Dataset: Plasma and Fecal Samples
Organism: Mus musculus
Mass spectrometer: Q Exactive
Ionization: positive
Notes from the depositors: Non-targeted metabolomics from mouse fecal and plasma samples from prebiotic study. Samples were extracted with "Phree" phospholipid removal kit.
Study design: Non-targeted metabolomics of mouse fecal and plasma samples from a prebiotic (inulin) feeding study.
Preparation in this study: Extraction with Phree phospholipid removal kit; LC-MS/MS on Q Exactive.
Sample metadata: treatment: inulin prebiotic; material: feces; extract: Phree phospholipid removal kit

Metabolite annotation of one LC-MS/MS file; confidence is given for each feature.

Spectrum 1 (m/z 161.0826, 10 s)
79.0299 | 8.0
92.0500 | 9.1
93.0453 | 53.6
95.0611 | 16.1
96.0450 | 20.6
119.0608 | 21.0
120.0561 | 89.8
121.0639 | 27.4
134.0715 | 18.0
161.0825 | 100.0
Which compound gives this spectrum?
The ion is C8H9N4+.
Assigned peaks: 79.0299 = C4H3N2+ loss of C4H6N2; 92.0500 = C6H6N+ loss of C2H3N3; 93.0453 = C5H5N2+ loss of C3H4N2; 95.0611 = C5H7N2+ loss of C3H2N2; 119.0608 = C7H7N2+ loss of CH2N2; 120.0561 = C6H6N3+ loss of C2H3N; 121.0639 = C6H7N3+•; 134.0715 = C7H8N3+ loss of HCN; 161.0825 = C8H9N4+ precursor

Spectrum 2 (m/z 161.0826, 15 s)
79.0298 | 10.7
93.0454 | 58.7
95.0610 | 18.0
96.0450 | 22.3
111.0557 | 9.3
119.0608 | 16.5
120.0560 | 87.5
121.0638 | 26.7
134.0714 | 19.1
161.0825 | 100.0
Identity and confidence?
The ion is C8H9N4+.
Assigned peaks: 79.0298 = C4H3N2+ loss of C4H6N2; 93.0454 = C5H5N2+ loss of C3H4N2; 95.0610 = C5H7N2+ loss of C3H2N2; 119.0608 = C7H7N2+ loss of CH2N2; 120.0560 = C6H6N3+ loss of C2H3N; 121.0638 = C6H7N3+•; 134.0714 = C7H8N3+ loss of HCN; 161.0825 = C8H9N4+ precursor

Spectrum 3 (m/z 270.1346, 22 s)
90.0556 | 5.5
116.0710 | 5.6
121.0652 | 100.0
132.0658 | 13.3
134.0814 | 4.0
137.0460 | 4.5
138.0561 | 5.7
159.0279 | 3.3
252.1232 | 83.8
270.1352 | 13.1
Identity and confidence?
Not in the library, but it fragments like 3-hydroxypentanoyl tyramine (CCC(O)CC(=O)NCCc1ccc(O)cc1) offset by +31.9898 = +O2. 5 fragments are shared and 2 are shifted. Formula C13H19NO5, [M+H]+. Treat the relationship as a lead only.
Assigned peaks: 121.0652 = C8H9O+; 132.0658 = C5H10NO3+; 252.1232 = C13H18NO4+ loss of H2O; 270.1352 = C13H20NO5+ precursor

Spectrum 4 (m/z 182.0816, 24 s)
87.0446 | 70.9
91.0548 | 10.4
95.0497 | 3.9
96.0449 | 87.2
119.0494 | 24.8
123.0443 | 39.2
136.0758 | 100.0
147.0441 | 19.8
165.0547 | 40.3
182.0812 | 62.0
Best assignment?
The ion is C9H12NO3+.
Assigned peaks: 87.0446 = C4H7O2+ loss of C5H5NO; 91.0548 = C7H7+ loss of C2H5NO3; 96.0449 = C5H6NO+ loss of C4H6O2; 119.0494 = C8H7O+ loss of CH5NO2; 123.0443 = C7H7O2+ loss of C2H5NO; 136.0758 = C8H10NO+ loss of CH2O2; 147.0441 = C9H7O2+ loss of H2O + NH3; 165.0547 = C9H9O3+ loss of NH3; 182.0812 = C9H12NO3+ precursor

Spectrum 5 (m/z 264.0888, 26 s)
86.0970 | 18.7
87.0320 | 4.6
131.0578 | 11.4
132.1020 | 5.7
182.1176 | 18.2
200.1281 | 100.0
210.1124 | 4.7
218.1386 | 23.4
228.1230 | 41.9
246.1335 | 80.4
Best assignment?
Unassigned.

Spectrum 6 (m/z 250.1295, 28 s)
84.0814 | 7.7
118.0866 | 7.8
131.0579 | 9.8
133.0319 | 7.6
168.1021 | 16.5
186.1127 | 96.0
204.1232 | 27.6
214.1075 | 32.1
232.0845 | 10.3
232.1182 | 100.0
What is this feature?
Ion C10H20NO6+, likely [M+H]+ of C10H19NO6; structure open. Likely class: Carboxylic acids and derivatives.
Assigned peaks: 84.0814 = C5H10N+; 118.0866 = C5H12NO2+; 168.1021 = C9H14NO2+ loss of CH6O4; 186.1127 = C9H16NO3+ loss of CH2O2 + H2O; 204.1232 = C9H18NO4+ loss of CH2O2; 214.1075 = C10H16NO4+ loss of 2 H2O; 232.1182 = C10H18NO5+ loss of H2O
Candidates for C10H19NO6 [M+H]+, with the chance of each: 0.14 CC(C)C(NCC1(O)OCC(O)C1O)C(=O)O (in silico); 0.13 CC(C)C(NCC(=O)C(O)C(O)CO)C(=O)O; 0.04 O=C(O)CCCCNCC1(O)OCC(O)C1O; 0.69 something else

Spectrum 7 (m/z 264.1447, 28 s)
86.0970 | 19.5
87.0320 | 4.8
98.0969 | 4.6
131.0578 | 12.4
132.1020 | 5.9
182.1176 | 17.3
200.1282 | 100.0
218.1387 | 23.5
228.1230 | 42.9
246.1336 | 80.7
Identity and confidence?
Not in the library, but it fragments like a known compound (CC(C)CC(NC(C=O)C(O)C(O)C(O)CO)C(=O)O) offset by -30.0106 = -CH2O. 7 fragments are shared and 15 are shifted. That gives C11H21NO6 ([M+H]+). The formula is firmer than the structure.
Assigned peaks: 86.0970 = C5H12N+; 98.0969 = C6H12N+; 132.1020 = C6H14NO2+; 182.1176 = C10H16NO2+ loss of CH6O4; 200.1282 = C10H18NO3+ loss of CH2O2 + H2O; 218.1387 = C10H20NO4+ loss of CH2O2; 228.1230 = C11H18NO4+ loss of 2 H2O; 246.1336 = C11H20NO5+ loss of H2O

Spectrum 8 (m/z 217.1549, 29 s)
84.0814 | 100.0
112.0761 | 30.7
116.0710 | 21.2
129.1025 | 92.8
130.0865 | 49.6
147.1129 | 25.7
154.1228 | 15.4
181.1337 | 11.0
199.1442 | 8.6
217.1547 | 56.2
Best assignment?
C10H20N2O3, seen as [M+H]+. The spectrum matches Lys-C4:0, CCCC(=O)NC(CCCCN)C(=O)O (MSI level 2). Could also be C4:0 N-Acyl Lysine (CCCC(=O)NCCCCC(N)C(=O)O).
Assigned peaks: 84.0814 = C5H10N+; 112.0761 = C6H10NO+; 116.0710 = C5H10NO2+; 129.1025 = C6H13N2O+ loss of C4H8O2; 130.0865 = C6H12NO2+ loss of C4H9NO; 147.1129 = C6H15N2O2+ loss of C4H6O; 154.1228 = C9H16NO+ loss of CH5NO2; 181.1337 = C10H17N2O+ loss of 2 H2O; 199.1442 = C10H19N2O2+ loss of H2O; 217.1547 = C10H21N2O3+ precursor

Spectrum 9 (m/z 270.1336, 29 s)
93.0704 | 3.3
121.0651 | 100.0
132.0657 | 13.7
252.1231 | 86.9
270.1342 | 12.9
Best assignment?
Ion C13H20NO5+, likely [M+H]+ of C13H19NO5; structure open.
Assigned peaks: 121.0651 = C8H9O+; 132.0657 = C5H10NO3+; 252.1231 = C13H18NO4+ loss of H2O; 270.1342 = C13H20NO5+ precursor

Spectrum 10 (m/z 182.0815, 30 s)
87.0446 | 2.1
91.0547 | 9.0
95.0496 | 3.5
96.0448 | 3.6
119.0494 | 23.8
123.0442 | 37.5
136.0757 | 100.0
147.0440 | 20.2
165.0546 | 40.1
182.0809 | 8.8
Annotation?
[M+H]+ of Tyrosine (C9H11NO3); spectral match. c1(CC(N)C(=O)O)ccc(O)cc1. Belongs to Carboxylic acids and derivatives.
Assigned peaks: 91.0547 = C7H7+ loss of C2H5NO3; 95.0496 = C6H7O+ loss of C3H5NO2; 119.0494 = C8H7O+ loss of CH5NO2; 123.0442 = C7H7O2+ loss of C2H5NO; 136.0757 = C8H10NO+ loss of CH2O2; 147.0440 = C9H7O2+ loss of H2O + NH3; 165.0546 = C9H9O3+ loss of NH3; 182.0809 = C9H12NO3+ precursor

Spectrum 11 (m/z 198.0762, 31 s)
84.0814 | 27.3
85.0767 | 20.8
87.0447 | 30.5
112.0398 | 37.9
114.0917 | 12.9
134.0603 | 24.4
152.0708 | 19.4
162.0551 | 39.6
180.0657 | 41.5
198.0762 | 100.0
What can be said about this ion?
The ion is C9H12NO4+.
Assigned peaks: 84.0814 = C5H10N+; 87.0447 = C4H7O2+; 112.0398 = C5H6NO2+ loss of C4H6O2; 114.0917 = C6H12NO+ loss of C3O3; 134.0603 = C8H8NO+ loss of CH2O2 + H2O; 152.0708 = C8H10NO2+ loss of CH2O2; 162.0551 = C9H8NO2+ loss of 2 H2O; 180.0657 = C9H10NO3+ loss of H2O; 198.0762 = C9H12NO4+ precursor
Candidates for C9H11NO4 [M+H]+, with the chance of each: 0.37 CC(O)C1C(=O)N2C(C(=O)O)=CCC12; 0.63 something else

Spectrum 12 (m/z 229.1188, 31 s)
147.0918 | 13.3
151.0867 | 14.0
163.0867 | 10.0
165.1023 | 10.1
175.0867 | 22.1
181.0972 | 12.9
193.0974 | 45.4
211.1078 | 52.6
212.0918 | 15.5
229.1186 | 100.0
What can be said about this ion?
Ion C10H17N2O4+, likely [M+H]+ of C10H16N2O4; structure open. Likely class: Diazines.
Assigned peaks: 147.0918 = C9H11N2+ loss of CH6O4; 151.0867 = C8H11N2O+ loss of C2H6O3; 163.0867 = C9H11N2O+ loss of CH6O3; 165.1023 = C9H13N2O+ loss of CH2O2 + H2O; 175.0867 = C10H11N2O+ loss of 3 H2O; 181.0972 = C9H13N2O2+ loss of CH4O2; 193.0974 = C10H13N2O2+ loss of 2 H2O; 211.1078 = C10H15N2O3+ loss of H2O; 212.0918 = C10H14NO4+ loss of NH3; 229.1186 = C10H17N2O4+ precursor

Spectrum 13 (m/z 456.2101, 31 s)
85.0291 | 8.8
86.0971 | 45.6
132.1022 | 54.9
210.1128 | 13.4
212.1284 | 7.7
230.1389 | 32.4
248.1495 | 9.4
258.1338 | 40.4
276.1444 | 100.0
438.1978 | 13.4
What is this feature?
Ion C18H34NO12+, likely [M+H]+ of C18H33NO12; structure open.
Assigned peaks: 85.0291 = C4H5O2+; 86.0971 = C5H12N+; 132.1022 = C6H14NO2+; 210.1128 = C11H16NO3+; 212.1284 = C11H18NO3+; 230.1389 = C11H20NO4+; 248.1495 = C11H22NO5+; 258.1338 = C12H20NO5+; 276.1444 = C12H22NO6+; 438.1978 = C18H32NO11+ loss of H2O
Candidates for C18H33NO12 [M+H]+, with the chance of each: 0.23 CC(C)CC(NCC1(O)OCC(O)C(OC2OC(CO)C(O)C(O)C2O)C1O)C(=O)O; 0.13 CC(C)CC(NCC1(O)OC(CO)C(OC2OC(CO)C(O)C(O)C2O)C1O)C(=O)O; 0.64 something else

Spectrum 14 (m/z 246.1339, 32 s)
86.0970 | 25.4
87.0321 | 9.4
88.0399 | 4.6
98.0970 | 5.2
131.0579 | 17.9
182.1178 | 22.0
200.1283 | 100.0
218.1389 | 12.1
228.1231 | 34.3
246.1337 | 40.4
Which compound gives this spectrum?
The ion is C11H20NO5+. Likely class: Carboxylic acids and derivatives.
Assigned peaks: 86.0970 = C5H12N+; 88.0399 = C3H6NO2+; 98.0970 = C6H12N+; 182.1178 = C10H16NO2+ loss of CH2O2 + H2O; 200.1283 = C10H18NO3+ loss of CH2O2; 218.1389 = C10H20NO4+ loss of CO; 228.1231 = C11H18NO4+ loss of H2O; 246.1337 = C11H20NO5+ precursor

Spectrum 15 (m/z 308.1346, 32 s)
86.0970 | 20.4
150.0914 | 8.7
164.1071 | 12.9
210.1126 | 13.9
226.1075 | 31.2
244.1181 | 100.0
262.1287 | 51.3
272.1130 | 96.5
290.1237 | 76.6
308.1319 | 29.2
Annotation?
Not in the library, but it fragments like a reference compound (CC(C)CC(NC(C=O)C(O)C(O)C(O)CO)C(=O)O) offset by +13.9793 = +O -H2. (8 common, 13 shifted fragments) Formula C12H21NO8, [M+H]+. The scaffold is a hypothesis.
Assigned peaks: 86.0970 = C5H12N+; 164.1071 = C10H14NO+; 210.1126 = C11H16NO3+ loss of CH6O5; 226.1075 = C11H16NO4+ loss of CH6O4; 244.1181 = C11H18NO5+ loss of CH2O2 + H2O; 262.1287 = C11H20NO6+ loss of CH2O2; 272.1130 = C12H18NO6+ loss of 2 H2O; 290.1237 = C12H20NO7+ loss of H2O; 308.1319 = C12H22NO8+ precursor

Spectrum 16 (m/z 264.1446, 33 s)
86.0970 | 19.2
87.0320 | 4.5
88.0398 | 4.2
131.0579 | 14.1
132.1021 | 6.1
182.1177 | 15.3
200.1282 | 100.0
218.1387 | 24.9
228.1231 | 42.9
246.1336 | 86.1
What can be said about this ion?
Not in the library, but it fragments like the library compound (CC(C)CC(NC(C=O)C(O)C(O)C(O)CO)C(=O)O) offset by -30.0106 = -CH2O. (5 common, 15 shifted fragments) Ion C11H22NO6+, neutral C11H21NO6. The formula is firmer than the structure.
Assigned peaks: 86.0970 = C5H12N+; 88.0398 = C3H6NO2+; 132.1021 = C6H14NO2+; 182.1177 = C10H16NO2+ loss of CH6O4; 200.1282 = C10H18NO3+ loss of CH2O2 + H2O; 218.1387 = C10H20NO4+ loss of CH2O2; 228.1231 = C11H18NO4+ loss of 2 H2O; 246.1336 = C11H20NO5+ loss of H2O

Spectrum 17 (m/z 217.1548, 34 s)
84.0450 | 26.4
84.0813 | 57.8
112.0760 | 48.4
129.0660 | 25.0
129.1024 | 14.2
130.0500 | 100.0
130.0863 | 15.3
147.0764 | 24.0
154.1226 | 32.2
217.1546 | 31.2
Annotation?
Ion C10H21N2O3+, likely [M+H]+ of C10H20N2O3; structure open. Likely class: Carboxylic acids and derivatives.
Assigned peaks: 84.0450 = C4H6NO+; 84.0813 = C5H10N+; 112.0760 = C6H10NO+; 129.0660 = C5H9N2O2+ loss of C5H12O; 129.1024 = C6H13N2O+ loss of C4H8O2; 130.0500 = C5H8NO3+ loss of C5H13N; 130.0863 = C6H12NO2+ loss of C4H9NO; 147.0764 = C5H11N2O3+ loss of C5H10; 154.1226 = C9H16NO+ loss of CH5NO2; 217.1546 = C10H21N2O3+ precursor

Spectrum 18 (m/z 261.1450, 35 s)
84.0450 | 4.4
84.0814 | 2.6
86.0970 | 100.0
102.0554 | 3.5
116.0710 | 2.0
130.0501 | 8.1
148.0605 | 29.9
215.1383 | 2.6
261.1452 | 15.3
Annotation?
Level 3: C11H20N2O5 | [M+H]+ | Leu-Glu or isomer | CC(C)CC(N)C(=O)NC(CCC(=O)O)C(=O)O Could also be Isoleucylglutamate (CCC(C)C(N)C(=O)NC(CCC(=O)O)C(=O)O). Compound class: Organic acids and derivatives > Carboxylic acids and derivatives.
Assigned peaks: 84.0450 = C4H6NO+; 84.0814 = C5H10N+; 86.0970 = C5H12N+; 102.0554 = C4H8NO2+; 116.0710 = C5H10NO2+; 130.0501 = C5H8NO3+; 148.0605 = C5H10NO4+; 261.1452 = C11H21N2O5+ precursor

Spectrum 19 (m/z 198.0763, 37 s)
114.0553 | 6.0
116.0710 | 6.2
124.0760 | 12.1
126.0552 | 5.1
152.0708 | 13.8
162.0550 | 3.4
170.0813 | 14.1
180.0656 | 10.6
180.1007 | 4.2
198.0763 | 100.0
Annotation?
The ion is C9H12NO4+.
Assigned peaks: 114.0553 = C5H8NO2+ loss of C4H4O2; 116.0710 = C5H10NO2+ loss of C4H2O2; 124.0760 = C7H10NO+ loss of C2H2O3; 126.0552 = C6H8NO2+ loss of C3H4O2; 152.0708 = C8H10NO2+ loss of CH2O2; 162.0550 = C9H8NO2+ loss of 2 H2O; 170.0813 = C8H12NO3+ loss of CO; 180.0656 = C9H10NO3+ loss of H2O; 198.0763 = C9H12NO4+ precursor

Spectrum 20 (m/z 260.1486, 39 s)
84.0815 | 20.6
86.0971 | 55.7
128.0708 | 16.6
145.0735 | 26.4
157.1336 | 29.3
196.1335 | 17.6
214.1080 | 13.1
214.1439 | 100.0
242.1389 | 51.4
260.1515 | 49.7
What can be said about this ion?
The ion is C12H22NO5+. Likely class: Carboxylic acids and derivatives.
Assigned peaks: 84.0815 = C5H10N+; 86.0971 = C5H12N+; 128.0708 = C6H10NO2+; 196.1335 = C11H18NO2+ loss of CH2O2 + H2O; 214.1080 = C10H16NO4+ loss of C2H6O; 214.1439 = C11H20NO3+ loss of CH2O2; 242.1389 = C12H20NO4+ loss of H2O; 260.1515 = C12H22NO5+ precursor

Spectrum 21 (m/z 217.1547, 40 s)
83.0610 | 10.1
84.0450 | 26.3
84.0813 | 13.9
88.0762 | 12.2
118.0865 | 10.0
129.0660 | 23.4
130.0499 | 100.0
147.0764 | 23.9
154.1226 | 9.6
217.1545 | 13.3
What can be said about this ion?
Ion C10H21N2O3+, likely [M+H]+ of C10H20N2O3; structure open. Likely class: Carboxylic acids and derivatives.
Assigned peaks: 83.0610 = C4H7N2+; 84.0450 = C4H6NO+; 84.0813 = C5H10N+; 88.0762 = C4H10NO+; 118.0865 = C5H12NO2+ loss of C5H9NO; 129.0660 = C5H9N2O2+ loss of C5H12O; 130.0499 = C5H8NO3+ loss of C5H13N; 147.0764 = C5H11N2O3+ loss of C5H10; 154.1226 = C9H16NO+ loss of CH5NO2; 217.1545 = C10H21N2O3+ precursor

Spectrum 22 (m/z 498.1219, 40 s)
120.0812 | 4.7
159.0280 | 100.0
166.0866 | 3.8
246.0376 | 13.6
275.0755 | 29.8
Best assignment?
No annotation.

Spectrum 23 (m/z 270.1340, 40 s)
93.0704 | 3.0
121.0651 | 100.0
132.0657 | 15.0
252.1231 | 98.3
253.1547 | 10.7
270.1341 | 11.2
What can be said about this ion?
Ion C13H20NO5+, likely [M+H]+ of C13H19NO5; structure open.
Assigned peaks: 121.0651 = C8H9O+; 132.0657 = C5H10NO3+; 252.1231 = C13H18NO4+ loss of H2O; 270.1341 = C13H20NO5+ precursor

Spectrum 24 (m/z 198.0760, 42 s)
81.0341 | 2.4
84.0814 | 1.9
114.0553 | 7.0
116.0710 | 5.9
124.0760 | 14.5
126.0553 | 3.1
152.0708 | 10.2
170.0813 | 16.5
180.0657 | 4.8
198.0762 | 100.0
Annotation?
The ion is C9H12NO4+.
Assigned peaks: 81.0341 = C5H5O+; 84.0814 = C5H10N+; 114.0553 = C5H8NO2+ loss of C4H4O2; 116.0710 = C5H10NO2+ loss of C4H2O2; 124.0760 = C7H10NO+ loss of C2H2O3; 126.0553 = C6H8NO2+ loss of C3H4O2; 152.0708 = C8H10NO2+ loss of CH2O2; 170.0813 = C8H12NO3+ loss of CO; 180.0657 = C9H10NO3+ loss of H2O; 198.0762 = C9H12NO4+ precursor

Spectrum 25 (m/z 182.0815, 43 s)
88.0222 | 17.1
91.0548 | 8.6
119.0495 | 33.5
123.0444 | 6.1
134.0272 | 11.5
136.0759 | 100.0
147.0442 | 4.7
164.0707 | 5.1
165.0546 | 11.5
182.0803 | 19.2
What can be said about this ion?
[M+H]+ of C9H11NO3. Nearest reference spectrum Tyrosine, NC(Cc1ccc(O)cc1)C(=O)O; the fit is partial, so an isomer is as likely. Compound class: Carboxylic acids and derivatives.
Assigned peaks: 91.0548 = C7H7+ loss of C2H5NO3; 119.0495 = C8H7O+ loss of CH5NO2; 123.0444 = C7H7O2+ loss of C2H5NO; 136.0759 = C8H10NO+ loss of CH2O2; 147.0442 = C9H7O2+ loss of H2O + NH3; 165.0546 = C9H9O3+ loss of NH3; 182.0803 = C9H12NO3+ precursor

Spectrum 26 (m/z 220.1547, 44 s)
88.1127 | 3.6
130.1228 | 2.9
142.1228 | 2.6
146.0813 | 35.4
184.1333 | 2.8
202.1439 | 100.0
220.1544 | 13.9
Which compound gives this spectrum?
The ion is C10H22NO4+.
Assigned peaks: 146.0813 = C6H12NO3+ loss of C4H10O; 202.1439 = C10H20NO3+ loss of H2O; 220.1544 = C10H22NO4+ precursor

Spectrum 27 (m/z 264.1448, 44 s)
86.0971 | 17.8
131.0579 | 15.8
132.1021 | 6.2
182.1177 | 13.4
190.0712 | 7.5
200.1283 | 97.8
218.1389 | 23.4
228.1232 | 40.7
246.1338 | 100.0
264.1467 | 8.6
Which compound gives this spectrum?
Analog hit: a known compound | CC(C)CC(NC(C=O)C(O)C(O)C(O)CO)C(=O)O | [M+H]+ | delta -30.0106 | -CH2O. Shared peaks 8, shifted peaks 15. Likely C11H21NO6, observed as [M+H]+. The scaffold is a hypothesis.
Assigned peaks: 86.0971 = C5H12N+; 132.1021 = C6H14NO2+; 182.1177 = C10H16NO2+ loss of CH6O4; 190.0712 = C7H12NO5+ loss of C4H10O; 200.1283 = C10H18NO3+ loss of CH2O2 + H2O; 218.1389 = C10H20NO4+ loss of CH2O2; 228.1232 = C11H18NO4+ loss of 2 H2O; 246.1338 = C11H20NO5+ loss of H2O; 264.1467 = C11H22NO6+ precursor

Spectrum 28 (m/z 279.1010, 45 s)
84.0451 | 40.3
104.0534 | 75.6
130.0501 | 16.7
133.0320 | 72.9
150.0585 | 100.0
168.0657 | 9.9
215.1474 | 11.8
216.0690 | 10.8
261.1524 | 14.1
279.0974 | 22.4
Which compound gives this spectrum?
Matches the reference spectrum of gamma-Glutamylmethionine. Formula C10H18N2O5S, ion [M+H]+, structure CSCCC(NC(=O)CCC(N)C(=O)O)C(=O)O. Class: Carboxylic acids and derivatives.
Assigned peaks: 84.0451 = C4H6NO+; 104.0534 = C4H10NS+; 130.0501 = C5H8NO3+ (*C(=O)CCC(N)C(=O)O); 133.0320 = C5H9O2S+ (*C(CCSC)C(=O)O); 150.0585 = C5H12NO2S+ (*NC(CCSC)C(=O)O); 168.0657 = C8H10NO3+; 216.0690 = C9H14NO3S+ loss of CH5NO2

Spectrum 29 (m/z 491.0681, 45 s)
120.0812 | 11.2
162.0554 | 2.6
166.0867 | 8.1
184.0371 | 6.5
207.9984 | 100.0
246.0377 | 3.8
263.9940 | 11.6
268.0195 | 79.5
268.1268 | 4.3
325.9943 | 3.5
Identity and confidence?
Unassigned.

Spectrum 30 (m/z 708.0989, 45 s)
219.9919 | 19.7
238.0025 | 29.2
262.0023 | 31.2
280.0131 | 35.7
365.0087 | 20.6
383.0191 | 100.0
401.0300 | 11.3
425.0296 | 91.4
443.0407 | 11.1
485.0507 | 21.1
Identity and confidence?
Unassigned.
